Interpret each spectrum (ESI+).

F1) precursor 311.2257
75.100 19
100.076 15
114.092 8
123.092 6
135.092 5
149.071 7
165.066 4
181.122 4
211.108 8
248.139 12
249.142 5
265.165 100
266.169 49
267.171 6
No annotation. Retention time: 2.7 min.

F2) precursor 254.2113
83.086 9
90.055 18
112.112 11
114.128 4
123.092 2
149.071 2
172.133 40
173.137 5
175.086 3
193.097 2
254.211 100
Ion formula C15H28NO2+; adduct and structure open. Confidence 0.94. Retention time: 2.7 min.
Fragment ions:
254.211 C15H28NO2+ precursor
172.133 C9H18NO2+ (loss of C6H10)
114.128 C7H16N+
112.112 C7H14N+
90.055 C3H8NO2+
83.086 C6H11+

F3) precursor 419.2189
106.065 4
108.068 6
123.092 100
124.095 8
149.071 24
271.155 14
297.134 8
Ion formula C23H27N6O2+; adduct and structure open. Possibly formed in the source. Confidence 0.98. Retention time: 2.7 min.
Fragment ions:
297.134 C16H17N4O2+
271.155 C15H19N4O+
149.071 C8H9N2O+
123.092 C7H11N2+

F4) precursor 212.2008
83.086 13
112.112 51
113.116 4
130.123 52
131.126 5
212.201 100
C13H26NO+; most likely C13H25NO as [M+H]+. No structure assigned. Confidence 0.98. Retention time: 2.7 min.
Fragment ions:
212.201 C13H26NO+ precursor
130.123 C7H16NO+ (loss of C6H10)
112.112 C7H14N+
83.086 C6H11+
Candidates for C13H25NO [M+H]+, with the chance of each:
0.09 N-cyclohexyl-N-methylcyclohexanamine oxide, C[N+]([O-])(C1CCCCC1)C1CCCCC1 (in silico)
0.07 2-[cyclohexyl(methyl)amino]cyclohexan-1-ol, CN(C1CCCCC1)C1CCCCC1O
0.84 something else

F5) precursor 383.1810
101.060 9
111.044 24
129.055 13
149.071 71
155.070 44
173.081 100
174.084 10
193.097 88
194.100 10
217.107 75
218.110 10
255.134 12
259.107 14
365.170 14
C18H27N2O7+; most likely C18H26N2O7 as [M+H]+. No structure assigned. Confidence 0.97. Retention time: 2.7 min.
Fragment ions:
365.170 C18H25N2O6+ (loss of H2O)
255.134 C12H19N2O4+
217.107 C10H17O5+
193.097 C10H13N2O2+
149.071 C8H9N2O+
129.055 C6H9O3+
111.044 C6H7O2+
101.060 C5H9O2+

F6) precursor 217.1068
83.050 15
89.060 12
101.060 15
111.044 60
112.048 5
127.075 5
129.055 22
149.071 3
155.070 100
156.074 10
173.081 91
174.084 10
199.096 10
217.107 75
Ion formula C10H17O5+; adduct and structure open. Confidence 0.99. Retention time: 2.7 min.
Fragment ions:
217.107 C10H17O5+ precursor
199.096 C10H15O4+ (loss of H2O)
129.055 C6H9O3+ (loss of C4H8O2)
127.075 C7H11O2+ (loss of C3H6O3)
111.044 C6H7O2+
101.060 C5H9O2+
89.060 C4H9O2+
83.050 C5H7O+

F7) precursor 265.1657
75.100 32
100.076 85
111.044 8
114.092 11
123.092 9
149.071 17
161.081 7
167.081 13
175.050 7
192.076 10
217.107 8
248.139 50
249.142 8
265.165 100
C13H21N4O2+; most likely C13H20N4O2 as [M+H]+. No structure assigned. Confidence 0.91. Retention time: 2.7 min.
Fragment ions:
265.165 C13H21N4O2+ precursor
248.139 C13H18N3O2+ (loss of NH3)
217.107 C11H13N4O+ (loss of C2H8O)
192.076 C9H10N3O2+ (loss of C4H11N)
167.081 C8H11N2O2+ (loss of C5H10N2)
161.081 C8H9N4+
149.071 C8H9N2O+
123.092 C7H11N2+
114.092 C6H12NO+
111.044 C6H7O2+
100.076 C5H10NO+

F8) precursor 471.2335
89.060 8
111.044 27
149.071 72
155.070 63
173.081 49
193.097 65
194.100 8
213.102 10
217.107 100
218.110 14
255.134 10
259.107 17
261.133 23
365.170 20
C22H35N2O9+; most likely C22H34N2O9 as [M+H]+. No structure assigned. Confidence 0.96. Retention time: 2.8 min.
Fragment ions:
365.170 C18H25N2O6+
261.133 C12H21O6+
259.107 C14H15N2O3+
255.134 C12H19N2O4+
217.107 C10H17O5+
213.102 C13H13N2O+
193.097 C10H13N2O2+
149.071 C8H9N2O+
111.044 C6H7O2+
89.060 C4H9O2+

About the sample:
Sample origin: Homo sapiens
MS platform: Q Exactive
Study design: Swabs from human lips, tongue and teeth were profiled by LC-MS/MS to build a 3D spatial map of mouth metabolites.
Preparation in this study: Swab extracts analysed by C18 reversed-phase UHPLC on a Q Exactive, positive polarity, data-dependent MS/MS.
Material: mouth swab
Method: C18 RP-UHPLC, Q Exactive, positive mode
Dataset: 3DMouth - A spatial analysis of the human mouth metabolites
